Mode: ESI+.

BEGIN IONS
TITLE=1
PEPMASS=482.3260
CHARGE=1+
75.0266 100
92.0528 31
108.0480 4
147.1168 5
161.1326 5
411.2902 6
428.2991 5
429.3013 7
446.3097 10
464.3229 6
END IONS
Not annotated. RT = 4.8 min

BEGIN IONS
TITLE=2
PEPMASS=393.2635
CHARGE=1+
81.0702 12 C6H9+
95.0856 17 C7H11+
213.1277 13 C15H17O+
281.1897 19 C20H25O+
321.2204 37 C23H29O+ (loss of H8O4)
339.2327 61 C23H31O2+ (loss of 3 H2O)
340.2340 12
357.2439 29 C23H33O3+ (loss of 2 H2O)
375.2542 100 C23H35O4+ (loss of H2O)
376.2564 13
END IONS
Composition C23H37O5+; not identified further. (p = 1.00). RT = 4.3 min

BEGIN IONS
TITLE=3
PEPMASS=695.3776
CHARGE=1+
70.0655 100 C4H8N+
72.0810 26 C4H10N+
86.0965 54 C5H12N+
89.0601 24
120.0813 28 C8H10N+
126.0219 18
136.0758 21 C8H10NO+
217.1341 44 C13H17N2O+
245.1300 46
385.2217 18
END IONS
Ion C36H51N6O8+, likely [M+H]+ of C36H50N6O8; structure open. Likely class: Polypeptides. (p = 0.95). RT = 3.5 min.
Chance of each structure for C36H50N6O8 [M+H]+: CC(NC(=O)C(N)Cc1ccc(O)cc1)C(=O)N1CCCC1C(=O)NC(Cc1ccccc1)C(=O)NC(C(=O)NC(C(=O)O)C(C)C)C(C)C (in silico), p=0.23 | none of these, p=0.77

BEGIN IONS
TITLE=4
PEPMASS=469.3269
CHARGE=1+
62.0606 7 C2H8NO+
107.0856 6 C8H11+
145.1016 7 C11H13+
159.1170 7 C12H15+
213.1639 8 C16H21+
245.1534 10 C16H21O2+
337.2524 7 C24H33O+
355.2635 100 C24H35O2+
356.2670 29
373.2736 25 C24H37O3+ (loss of CH8N2O3)
END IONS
Ion C25H45N2O6+, likely [M+NH4]+ of C25H41NO6; structure open. (p = 0.84). RT = 4.9 min.
Chance of each structure for C25H41NO6 [M+NH4]+: CC(CCC(=O)O)C1CCC2C3C(O)CC4CC(OC(N)=O)CCC4(C)C3CC(O)C12C (in silico), p=0.22 | none of these, p=0.78

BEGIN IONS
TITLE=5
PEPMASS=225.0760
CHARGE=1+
91.0543 14 C7H7+ benzyl/tropylium
119.0493 33 C8H7O+
119.0857 16
147.0441 37 C9H7O2+ coumaroyl acylium
161.1325 6
165.0910 6
175.0391 82 C10H7O3+ (loss of CH6O2)
179.1067 9
192.0416 21 C10H8O4+•
207.0654 100 C11H11O4+ (loss of H2O)
END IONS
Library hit: Sinapic acid; C11H12O5; [M+H]+; OC(=O)C=Cc1cc(OC)c(O)c(OC)c1. RT = 2.9 min

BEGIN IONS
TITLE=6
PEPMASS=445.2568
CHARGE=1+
95.0855 5 C7H11+
107.0859 4
133.1014 4
157.1016 4
161.1324 5 C12H17+
257.1892 4 C18H25O+
395.2342 4
427.2454 100 C24H36NaO5+ (loss of H2O)
428.2493 15
445.2556 34 C24H38NaO6+ (precursor)
END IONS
Ion C24H38NaO6+, likely [M+Na]+ of C24H38O6; structure open. (p = 0.91). RT = 4.8 min

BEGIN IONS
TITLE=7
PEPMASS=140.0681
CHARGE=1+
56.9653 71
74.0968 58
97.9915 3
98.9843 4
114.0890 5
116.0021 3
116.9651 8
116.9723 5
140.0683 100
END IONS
Unassigned. RT = 3.8 min

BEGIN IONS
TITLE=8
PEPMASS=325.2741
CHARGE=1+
55.0548 24 C4H7+
57.0704 25 C4H9+
69.0702 42 C5H9+
81.0701 71 C6H9+
83.0859 46 C6H11+
95.0856 100 C7H11+
109.1012 80 C8H13+
121.1014 55 C9H13+
123.1169 44 C9H15+
135.1165 37 C10H15+
END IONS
Level 3: related to FA 16:1, with +C4H6O (+70.0419 Da). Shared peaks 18, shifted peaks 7. Ion C20H37O3+, neutral C20H36O3. Treat the relationship as a lead only. RT = 5.3 min

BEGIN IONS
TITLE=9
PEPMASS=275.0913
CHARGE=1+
84.0810 5
123.0441 21 C7H7O2+
139.0392 100 C7H7O3+
149.0600 11 C9H9O2+
153.0547 8 C8H9O3+
275.0922 10 C15H15O5+ (precursor)
END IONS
Ion C15H15O5+, likely [M+H]+ of C15H14O5; structure open. (p = 0.91). RT = 3.1 min.
Chance of each structure for C15H14O5 [M+H]+: Luteoliflavan, Oc1cc(O)c2c(c1)OC(c1ccc(O)c(O)c1)CC2, p=0.14 | Afzelechin, Oc1ccc(C2Oc3cc(O)cc(O)c3CC2O)cc1, p=0.03 | none of these, p=0.83

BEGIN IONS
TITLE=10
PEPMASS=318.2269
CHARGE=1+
81.0701 34 C6H9+
95.0857 36 C7H11+
109.1012 27 C8H13+
139.0756 31 C8H11O2+
153.0910 22 C9H13O2+
201.1639 37 C15H21+
219.1748 38 C15H23O+ (loss of CH9NO4)
237.1850 100 C15H25O2+ (loss of CH7NO3)
265.1800 54 C16H25O3+ (loss of 2 H2O + NH3)
283.1898 20 C16H27O4+ (loss of H2O + NH3)
END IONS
Composition C16H32NO5+; not identified further. (p = 1.00). RT = 4.6 min

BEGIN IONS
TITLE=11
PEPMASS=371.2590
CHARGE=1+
81.0701 13 C6H9+
93.0701 14 C7H9+
95.0857 23 C7H11+
107.0857 14 C8H11+
145.1016 15 C11H13+
157.1014 16 C12H13+
159.1175 14 C12H15+
335.2372 16 C24H31O+ (loss of 2 H2O)
353.2478 100 C24H33O2+ (loss of H2O)
371.2567 51 C24H35O3+ (precursor)
END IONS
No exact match. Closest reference: Muricholic acid, CC(CCC(=O)O)C1CCC2C3C(O)C(O)C4CC(O)CCC4(C)C3CCC12C ([M+H-2H2O]+ 373.2737), shifted by -2.0157 (-H2). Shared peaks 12, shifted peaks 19. Ion formula C24H35O3+. The link is tentative. RT = 3.9 min

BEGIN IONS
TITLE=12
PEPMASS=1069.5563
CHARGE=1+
85.0285 78 C4H5O2+
95.0856 35 C7H11+
109.1012 27 C8H13+
127.0390 53 C6H7O3+
141.0183 34 C6H5O4+
145.0496 84 C6H9O4+
201.1638 31 C15H21+
203.1797 27 C15H23+
217.1952 29 C16H25+
423.3623 100 C30H47O+
END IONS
Soyasaponin bg, CC1=C(O)C(=O)CC(OC2CC(C)(C)CC3C4=CCC5C6(C)CCC(OC7OC(C(=O)O)C(O)C(O)C7OC7OC(CO)C(O)C(O)C7OC7OC(C)C(O)C(O)C7O)C(C)(CO)C6CCC5(C)C4(C)CCC23C)O1 or a close isomer (C54H84O21, [M+H]+). (p = 0.90). RT = 5.3 min.
Chance of each structure: Soyasaponin bg, CC1=C(O)C(=O)CC(OC2CC(C)(C)CC3C4=CCC5C6(C)CCC(OC7OC(C(=O)O)C(O)C(O)C7OC7OC(CO)C(O)C(O)C7OC7OC(C)C(O)C(O)C7O)C(C)(CO)C6CCC5(C)C4(C)CCC23C)O1 as [M+H]+, p=0.22 | Primulic acid, CC1OC(OC2C(OC3CCC4(C)C(CCC5(C)C4CC=C4C6CC(C)(C)CCC6(CO)C(O)CC45C)C3(C)C)OC(C(=O)O)C(OC3OC(COC4OC(CO)C(O)C(O)C4O)C(O)C(O)C3O)C2O)C(O)C(O)C1O as [M+H-2H2O]+, p=0.03 | none of these, p=0.75

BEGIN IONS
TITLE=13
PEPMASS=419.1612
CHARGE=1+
95.0856 1 C7H11+
267.1323 1 C11H20N2NaO4+
272.0711 1 C13H15NNaO2S+
289.0981 10 C13H18N2NaO2S+
290.1003 1
308.2578 1
317.0927 1 C14H18N2NaO3S+
345.0888 3 C15H18N2NaO4S+ (loss of C4H10O)
401.1513 4 C19H26N2NaO4S+ (loss of H2O)
419.1616 100 C19H28N2NaO5S+ (precursor)
END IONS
Ion C19H28N2NaO5S+, likely [M+Na]+ of C19H28N2O5S; structure open. (p = 0.96). RT = 3.8 min.
Chance of each structure for C19H28N2O5S [M+Na]+: CC(C)(CO)C(O)C(=O)NCCC(=O)NCCSC(=O)Cc1ccccc1 (in silico), p=0.21 | none of these, p=0.79

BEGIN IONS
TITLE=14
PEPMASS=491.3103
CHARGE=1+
84.0809 100 C5H10N+
128.0706 20 C6H10NO2+
128.1071 15 C7H14NO+
130.0863 41 C6H12NO2+
166.1591 20 C11H20N+
183.1857 17 C11H23N2+
255.1703 25 C13H23N2O3+
327.1951 19 C21H27O3+
473.3009 79 C27H41N2O5+ (loss of H2O)
491.3127 15 C27H43N2O6+ (precursor)
END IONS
Tentative composition C27H43N2O6+. (p = 0.77). RT = 4.6 min

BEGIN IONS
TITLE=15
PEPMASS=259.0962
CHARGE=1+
107.0492 16 C7H7O+
139.0391 100 C7H7O3+
140.0425 3
153.0548 12 C8H9O3+
259.0963 16 C15H15O4+ (precursor)
END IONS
Level 3: related to the [M+H]+ ion of Equol, Oc1ccc(C2COc3cc(O)ccc3C2)cc1, with +O (+15.9949 Da). (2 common, 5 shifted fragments) So [M+H]+ of C15H14O4. The link is tentative. RT = 3.5 min

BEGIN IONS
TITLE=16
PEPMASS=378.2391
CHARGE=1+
70.0656 9 C4H8N+
72.0811 38 C4H10N+
84.0810 8 C5H10N+
86.0966 100 C5H12N+
120.0808 38 C8H10N+
166.0861 6 C9H12NO2+
185.1650 55 C10H21N2O+
213.1600 20 C11H21N2O2+
233.1655 13 C14H21N2O+
265.1559 6 C14H21N2O3+
END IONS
Ion C20H32N3O4+, likely [M+H]+ of C20H31N3O4; structure open. (p = 0.99). RT = 3.0 min.
Chance of each structure for C20H31N3O4 [M+H]+: Ile-Phe-Val, CCC(C)C(N)C(=O)NC(Cc1ccccc1)C(=O)NC(C(=O)O)C(C)C, p=0.23 | Leu-Phe-Val, CC(C)CC(N)C(=O)NC(Cc1ccccc1)C(=O)NC(C(=O)O)C(C)C, p=0.05 | Leu-Val-Phe, CC(C)CC(N)C(=O)NC(C(=O)NC(Cc1ccccc1)C(=O)O)C(C)C, p=0.04 | none of these, p=0.68

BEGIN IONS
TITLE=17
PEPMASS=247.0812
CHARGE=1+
69.0339 28 C4H5O+
81.0338 19 C5H5O+
85.0286 68 C4H5O2+
97.0287 20 C5H5O2+
99.0440 8 C5H7O2+
109.0285 73 C6H5O2+
124.0872 20
127.0392 100 C6H7O3+
169.0493 8 C8H9O4+ (loss of C2H6O3)
229.1432 6
END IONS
Composition C10H15O7+; not identified further. (p = 1.00). RT = 4.1 min

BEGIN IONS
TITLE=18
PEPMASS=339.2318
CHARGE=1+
74.0716 21
81.0702 20 C6H9+
83.0857 24 C6H11+
95.0855 32 C7H11+
195.1170 20 C15H15+
239.1433 26 C17H19O+
257.1531 100 C17H21O2+ (loss of C6H10)
283.1684 21 C19H23O2+ (loss of C4H8)
321.2196 55
339.2312 59 C23H31O2+ (precursor)
END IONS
Composition C23H31O2+; not identified further. (p = 0.95). RT = 4.2 min.
Chance of each structure for C23H34O4 [M+H-2H2O]+: Calcitroate, C=C1C(=CC=C2CCCC3(C)C2CCC3C(C)CC(=O)O)CC(O)CC1O, p=0.11 | CC(CC(=O)O)C1CCC2C3C(=O)CC4CC(=O)CCC4(C)C3CCC12C, p=0.07 | CC12CCCCC1CC(=O)C1C2CC(=O)C2(C)C(CCCC(=O)O)CCC12, p=0.05 | Digitoxigenin, CC12CCC(O)CC1CCC1C2CCC2(C)C(C3=CC(=O)OC3)CCC12O, p=0.05 | none of these, p=0.72

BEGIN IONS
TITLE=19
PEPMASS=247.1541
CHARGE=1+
81.0701 20 C6H9+
91.0544 12 C7H7+
119.0860 12 C9H11+
123.1170 23 C9H15+
147.1170 87 C11H15+
157.1020 15 C12H13+ (loss of H10O5)
165.1275 42 C11H17O+ (loss of CH6O4)
175.1118 24 C12H15O+ (loss of H8O4)
193.1224 17 C12H17O2+ (loss of 3 H2O)
229.1436 100 C12H21O4+ (loss of H2O)
END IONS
Ion C12H23O5+, likely [M+H]+ of C12H22O5; structure open. (p = 0.99). RT = 3.3 min.
Chance of each structure for C12H22O5 [M+H]+: 3-hydroxydodecanedioic acid, O=C(O)CCCCCCCCC(O)CC(=O)O, p=0.43 | 6-hydroxydodecanedioic acid, O=C(O)CCCCCC(O)CCCCC(=O)O, p=0.08 | 5-hydroxydodecanedioic acid, O=C(O)CCCCCCC(O)CCCC(=O)O, p=0.05 | none of these, p=0.44

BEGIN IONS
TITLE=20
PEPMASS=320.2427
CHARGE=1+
91.0542 12 C7H7+
93.0702 8 C7H9+
107.0859 8 C8H11+
121.1013 16 C9H13+
135.1164 10 C10H15+
213.1635 7
231.1756 10 C16H23O+ (loss of H11NO4)
249.1850 100 C16H25O2+ (loss of H9NO3)
250.1884 9
267.1956 19 C16H27O3+ (loss of 2 H2O + NH3)
END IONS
Ion C16H34NO5+, likely [M+NH4]+ of C16H30O5; structure open. (p = 0.99). RT = 4.4 min

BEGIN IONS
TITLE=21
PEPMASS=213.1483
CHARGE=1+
67.0546 29 C5H7+
69.0702 54 C5H9+
81.0701 58 C6H9+
83.0857 61 C6H11+
93.0700 59 C7H9+
95.0855 30 C7H11+
107.0855 41 C8H11+
121.1013 33 C9H13+ (loss of C3H8O3)
149.1327 100 C11H17+ (loss of CH2O2 + H2O)
167.1432 28 C11H19O+ (loss of CH2O2)
END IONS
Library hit: Dodecanedioic acid; C12H22O4; [M+H-H2O]+; O=C(O)CCCCCCCCCCC(=O)O. Branching and double-bond position are not determined by this spectrum. Compound class: Lipids and lipid-like molecules / Fatty Acyls. RT = 4.4 min

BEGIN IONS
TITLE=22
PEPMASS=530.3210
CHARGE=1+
70.0654 18 C4H8N+
72.0811 22 C4H10N+
84.0810 9 C5H10N+
86.0965 100 C5H12N+
129.1019 7 C6H13N2O+
136.0759 7 C8H10NO+
171.1130 11 C8H15N2O2+
199.1806 24 C11H23N2O+
227.1757 23 C12H23N2O2+
304.1503 8 C12H22N3O6+
END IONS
Ion C24H44N5O8+, likely [M+H]+ of C24H43N5O8; structure open. (p = 0.98). RT = 2.9 min

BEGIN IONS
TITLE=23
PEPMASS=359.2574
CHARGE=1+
81.0701 26 C6H9+
107.0853 30 C8H11+
109.1015 29 C8H13+
121.1010 26 C9H13+
147.1173 28 C11H15+
159.1171 32 C12H15+
161.1325 31 C12H17+
323.2340 28
341.2480 100 C23H33O2+ (loss of H2O)
359.2618 25 C23H35O3+ (precursor)
END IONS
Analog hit: Deoxycholic acid | CC(CCC(=O)O)C1CCC2C3CCC4CC(O)CCC4(C)C3CC(O)C12C | [M+H-H2O]+ | delta -16.0313 | -CH4. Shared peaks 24, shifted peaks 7. That gives C23H35O3+. The scaffold is a hypothesis. RT = 4.1 min

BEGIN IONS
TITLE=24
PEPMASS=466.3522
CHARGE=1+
60.0813 25 C3H10N+
85.0285 100 C4H5O2+
95.0854 29 C7H11+
123.0441 73 C7H7O2+
211.1487 28 C16H19+
253.1952 24 C19H25+
269.1898 31
305.2097 52
395.2950 96 C27H39O2+ (loss of H9NO3)
413.3062 37 C27H41O3+ (loss of 2 H2O + NH3)
END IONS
[M+H]+ of CAR 20:3;O, C27H47NO5 (rule-based lipid annotation). RT = 4.8 min

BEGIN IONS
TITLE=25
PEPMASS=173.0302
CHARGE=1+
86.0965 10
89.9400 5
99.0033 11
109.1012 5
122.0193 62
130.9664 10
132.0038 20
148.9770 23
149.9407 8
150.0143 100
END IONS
No annotation. RT = 5.4 min

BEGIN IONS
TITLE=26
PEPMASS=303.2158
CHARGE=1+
81.0701 12 C6H9+
93.0699 12 C7H9+
107.0858 13 C8H11+
121.1015 30 C9H13+
133.1014 12 C10H13+
135.1169 15 C10H15+
137.0960 13 C9H13O+
147.1172 11 C11H15+
180.1020 39
249.1850 100 C16H25O2+ (loss of 3 H2O)
END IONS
Ion C16H31O5+, likely [M+H]+ of C16H30O5; structure open. Likely class: Fatty Acyls. (p = 0.98). RT = 4.4 min

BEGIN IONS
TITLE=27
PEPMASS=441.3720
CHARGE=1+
95.0856 100 C7H11+
107.0856 40 C8H11+
109.1013 53 C8H13+
119.0855 48 C9H11+
121.1013 53 C9H13+
135.1168 46 C10H15+
149.0964 43
149.1325 39 C11H17+
161.1325 43 C12H17+
163.1483 52 C12H19+
END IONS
Neutral formula C30H48O2 ([M+H]+); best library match Soyaspongenol C, SMILES CC1(C)C=CC2(C)CCC3(C)C(=CCC4C5(C)CCC(O)C(C)(CO)C5CCC43C)C2C1. Could also be 22-Hydoxy-2-hopen-1-one (CC(C)(O)C1CCC2(C)C1CCC1(C)C2CCC2C3(C)C(=O)C=CC(C)(C)C3CCC21C). Belongs to Lipids and lipid-like molecules > Prenol lipids. RT = 5.1 min

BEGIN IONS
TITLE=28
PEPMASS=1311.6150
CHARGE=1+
85.0286 60 C4H5O2+
97.0285 57 C5H5O2+
109.0285 61 C6H5O2+
127.0392 82 C6H7O3+
141.0182 28 C6H5O4+
145.0498 66 C6H9O4+
163.0601 18 C6H11O5+
187.0605 21 C8H11O5+
205.0708 100 C8H13O6+
439.3565 22 C30H47O2+
END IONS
Ion C61H99O30+, likely [M+H]+ of C61H98O30; structure open. (p = 0.91). RT = 3.6 min

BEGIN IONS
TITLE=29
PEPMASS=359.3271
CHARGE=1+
72.0811 46 C4H10N+
81.0700 15 C6H9+
95.0855 13 C7H11+
109.1014 8 C8H13+
324.2898 100 C20H38NO2+ (loss of H2O + NH3)
325.2930 12
341.2535 16
341.3166 84 C20H41N2O2+ (loss of H2O)
342.3176 9
359.3270 56 C20H43N2O3+ (precursor)
END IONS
Ion C20H43N2O3+, likely [M+H]+ of C20H42N2O3; structure open. (p = 0.98). RT = 4.6 min.
Chance of each structure for C20H42N2O3 [M+H]+: NCCCCNC(=O)CCCCCCCCC(O)CCCCCCO (in silico), p=0.09 | NCCCCNC(=O)CCCCCCCC(O)CCCCCCCO (in silico), p=0.07 | none of these, p=0.84

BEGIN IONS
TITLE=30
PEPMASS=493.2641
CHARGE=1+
70.0655 22 C4H8N+
72.0811 29 C4H10N+
84.0808 9 C5H10N+
86.0965 48 C5H12N+
120.0807 16 C8H10N+
237.1218 14 C10H18N2NaO3+
283.1263 21
350.2052 16 C16H29N3NaO4+
396.2123 22
493.2639 100 C22H38N4NaO7+ (precursor)
END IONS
Ion C22H38N4NaO7+, likely [M+Na]+ of C22H38N4O7; structure open. (p = 0.98). RT = 3.3 min

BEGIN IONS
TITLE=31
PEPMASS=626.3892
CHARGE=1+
70.0655 70 C4H8N+
72.0812 25 C4H10N+
86.0966 88 C5H12N+
145.0287 22 C9H5O2+
155.0820 33 C7H11N2O2+
177.0549 74 C10H9O3+
212.1032 100 C9H14N3O3+
297.1917 66
325.1859 48
438.2741 23 C26H36N3O3+
END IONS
Ion C29H52N7O8+, likely [M+H]+ of C29H51N7O8; structure open. Likely class: Polypeptides. (p = 0.96). RT = 3.3 min

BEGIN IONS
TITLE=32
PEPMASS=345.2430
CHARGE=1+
147.1170 24 C11H15+
159.1171 34 C12H15+
161.1328 21 C12H17+
173.1325 20 C13H17+
253.1951 77 C19H25+ (loss of C3H8O3)
271.2057 20 C19H27O+ (loss of C3H6O2)
281.2263 25 C21H29+ (loss of CH2O2 + H2O)
309.2224 22 C22H29O+ (loss of 2 H2O)
327.2320 100 C22H31O2+ (loss of H2O)
345.2440 19 C22H33O3+ (precursor)
END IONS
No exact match. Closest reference: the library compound, CC1(C(=O)O)CCCC2(C)C1CCC13CC(CCC21)C1(CO)OC31 ([M+H-H2O]+ 317.2111), shifted by +28.0313 (+C2H4). (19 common, 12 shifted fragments) That gives C22H33O3+. The link is tentative. RT = 4.1 min

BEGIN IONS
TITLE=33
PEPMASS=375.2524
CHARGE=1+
95.0856 23 C7H11+
185.1329 15 C14H17+
213.1275 20 C15H17O+
228.0479 30
239.1432 18
257.1534 22 C17H21O2+
321.2209 63 C23H29O+ (loss of 3 H2O)
339.2319 100 C23H31O2+ (loss of 2 H2O)
356.2663 18
357.2415 53 C23H33O3+ (loss of H2O)
END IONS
Composition C23H35O4+; not identified further. Likely class: Steroids and steroid derivatives. (p = 1.00). RT = 4.2 min

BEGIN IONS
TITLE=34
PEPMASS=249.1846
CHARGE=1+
67.0546 20 C5H7+
79.0546 29 C6H7+
81.0702 27 C6H9+
93.0700 53 C7H9+
95.0856 27 C7H11+
107.0856 48 C8H11+
121.1013 94 C9H13+
135.1170 33 C10H15+
137.0961 17 C9H13O+
249.1851 100 C16H25O2+ (precursor)
END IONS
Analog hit: FA 18:3;O | [M+H-H2O]+ | delta -28.0313 | -C2H4. 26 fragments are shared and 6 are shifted. Ion formula C16H25O2+. The scaffold is a hypothesis. RT = 4.4 min

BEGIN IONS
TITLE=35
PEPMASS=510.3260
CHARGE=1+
81.0702 34 C6H9+
86.0966 33
97.1014 27 C7H13+
99.0806 38 C6H11O+
125.0963 37 C8H13O+
151.1120 38 C10H15O+
173.1175 28 C9H17O3+
189.1120 43 C9H17O4+
195.1374 42 C12H19O2+
277.2159 100 C18H29O2+
END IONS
Composition C24H48NO10+; not identified further. (p = 0.90). RT = 4.0 min

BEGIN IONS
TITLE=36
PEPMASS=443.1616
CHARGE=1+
57.0704 14 C4H9+
72.0811 17 C4H10N+
86.0966 28 C5H12N+
142.0865 9 C7H12NO2+
159.0589 23 C6H11N2OS+
184.0970 11 C9H14NO3+
243.1161 10 C11H19N2O2S+
261.1269 44 C11H21N2O3S+
345.1851 100 C16H29N2O4S+ (loss of H3PO4)
359.1049 11 C11H24N2O7PS+ (loss of C5H8O)
END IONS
Ion C16H32N2O8PS+, likely [M+H]+ of C16H31N2O8PS; structure open. Likely class: Carboxylic acids and derivatives. (p = 0.92). RT = 3.2 min

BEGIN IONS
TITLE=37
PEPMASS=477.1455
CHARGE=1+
72.0811 13 C4H10N+
86.0966 18 C5H12N+
88.0216 12 C3H6NS+
91.0543 18 C7H7+
99.0552 10 C4H7N2O+
142.0866 13 C7H12NO2+
159.0589 31 C6H11N2OS+
184.0974 14 C9H14NO3+
261.1273 23
379.1691 100 C19H27N2O4S+ (loss of H3PO4)
END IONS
Ion C19H30N2O8PS+, likely [M+H]+ of C19H29N2O8PS; structure open. Likely class: Carboxylic acids and derivatives. (p = 0.97). RT = 3.4 min.
Chance of each structure for C19H29N2O8PS [M+H]+: CC(C)(COP(=O)(O)O)C(O)C(=O)NCCC(=O)NCCSC(=O)Cc1ccccc1 (in silico), p=0.22 | none of these, p=0.78

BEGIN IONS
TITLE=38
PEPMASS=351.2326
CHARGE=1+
67.0547 25 C5H7+
81.0701 100 C6H9+
83.0860 20 C6H11+
90.9767 18
95.0858 73 C7H11+
107.0859 18 C8H11+
109.1013 33 C8H13+
121.1013 29 C9H13+
279.2311 31
296.2578 18
END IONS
Composition C24H31O2+; not identified further. Possibly formed in the source. (p = 0.97). RT = 5.3 min
